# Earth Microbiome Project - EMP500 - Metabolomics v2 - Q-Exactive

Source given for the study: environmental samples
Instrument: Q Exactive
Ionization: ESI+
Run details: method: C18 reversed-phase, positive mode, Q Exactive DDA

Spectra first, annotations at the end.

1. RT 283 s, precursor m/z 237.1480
top (above 50% of base peak) | 117.070 [C9H9+] 131.085 91.054 [C7H7+] 79.054 [C6H7+] 93.070 [C7H9+] 173.132 [C13H17+] 81.070 [C6H9+] 157.101 [C12H13+] 183.116 [C14H15+]
high (15-50%) | 135.080 [C9H11O+] 105.070 [C8H9+] 67.054 201.127 [C14H17O+] 141.070
2. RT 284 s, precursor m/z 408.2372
top (above 50% of base peak) | 408.239 [C22H34NO6+ (precursor)] 154.050 [C7H8NO3+] 142.050 [C6H8NO3+] 390.227 [C22H32NO5+] 222.112 [C12H16NO3+]
high (15-50%) | 168.065 [C8H10NO3+] 310.164 [C16H24NO5+] 372.217 [C22H30NO4+] 308.149 [C16H22NO5+] 348.216 [C20H30NO4+] 93.070 [C7H9+] 69.070 [C5H9+] 114.055 [C5H8NO2+] 81.070 [C6H9+]
3. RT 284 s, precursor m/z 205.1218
top (above 50% of base peak) | 145.101 [C11H13+] 205.122 [C13H17O2+ (precursor)]
high (15-50%) | 187.111 [C13H15O+] 169.101 [C13H13+] 131.085 117.070 [C9H9+] 91.054 [C7H7+] 159.117 [C12H15+] 105.070 [C8H9+] 143.085 [C11H11+]
mid (4-15%) | 141.070 [C11H9+] 79.054 [C6H7+] 121.065 [C8H9O+] 93.070 [C7H9+]
4. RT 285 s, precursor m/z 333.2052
top (above 50% of base peak) | 333.205 [C20H29O4+ (precursor)] 71.086 121.065 [C8H9O+] 203.143 [C14H19O+] 315.195 [C20H27O3+] 93.070 [C7H9+] 99.080 105.070 [C8H9+] 91.054 [C7H7+] 107.049 [C7H7O+] 131.085 79.054 [C6H7+]
high (15-50%) | 81.070 [C6H9+] 133.065 [C9H9O+]
5. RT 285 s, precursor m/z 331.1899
top (above 50% of base peak) | 331.188 [C20H27O4+ (precursor)] 313.179 [C20H25O3+] 201.127 [C14H17O+] 81.070 [C6H9+] 91.054 [C7H7+] 121.065 [C8H9O+] 107.049 [C7H7O+] 105.070 [C8H9+] 93.070 [C7H9+] 79.054 [C6H7+] 131.085
high (15-50%) | 145.101 [C11H13+] 109.065 [C7H9O+] 117.070 [C9H9+]
6. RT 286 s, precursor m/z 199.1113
top (above 50% of base peak) | 199.111 [C14H15O+ (precursor)]
high (15-50%) | 155.085 [C12H11+] 129.070 [C10H9+] 171.117 [C13H15+] 181.101 [C14H13+]
mid (4-15%) | 143.085 [C11H11+] 157.101 [C12H13+] 157.065 [C11H9O+] 166.077 [C13H10+•] 171.080 [C12H11O+] 117.070 [C9H9+]
low (below 4%) | 91.054 [C7H7+] 83.049 [C5H7O+] 128.062
7. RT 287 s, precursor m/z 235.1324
top (above 50% of base peak) | 171.117 [C13H15+] 129.070 [C10H9+] 93.070 [C7H9+] 79.054 [C6H7+] 119.049 [C8H7O+] 121.065 [C8H9O+] 91.054 [C7H7+] 235.131 [C14H19O3+ (precursor)] 189.127 [C13H17O+] 217.122 [C14H17O2+] 133.065 [C9H9O+]
high (15-50%) | 105.070 [C8H9+] 67.054 [C5H7+] 199.111 [C14H15O+]
8. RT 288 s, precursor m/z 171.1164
top (above 50% of base peak) | 171.117 [C13H15+ (precursor)] 129.070 [C10H9+]
high (15-50%) | 143.085 [C11H11+]
mid (4-15%) | 128.062 [C10H8+•] 91.054 [C7H7+]
low (below 4%) | 117.070 [C9H9+] 156.093 55.055 [C4H7+] 115.054 [C9H7+] 79.054 [C6H7+] 105.070 [C8H9+] 142.078 93.070 153.070

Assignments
1 (237.1480): Level 3: related to the [M+H]+ ion of 8-[3-oxo-2-[(E)-pent-2-enyl]cyclopenten-1-yl]octanoic acid, CCC=CCC1=C(CCCCCCCC(=O)O)CCC1=O, with -C4H8 (-56.0626 Da). 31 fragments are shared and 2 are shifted. Ion C14H21O3+, neutral C14H20O3. The scaffold is a hypothesis.
2 (408.2372): The ion is C22H34NO6+.
3 (205.1218): The ion is C13H17O2+.
4 (333.2052): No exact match. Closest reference: Prostaglandin A1, CCCCCC(O)C=CC1C=CC(=O)C1CCCCCCC(=O)O ([M+H-H2O]+ 319.2268), shifted by +13.9793 (+O -H2). 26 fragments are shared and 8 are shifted. Ion formula C20H29O4+. The scaffold is a hypothesis.
5 (331.1899): The ion is C20H27O4+.
6 (199.1113): The ion is C14H15O+.
7 (235.1324): The ion is C14H19O3+.
8 (171.1164): The ion is C13H15+.
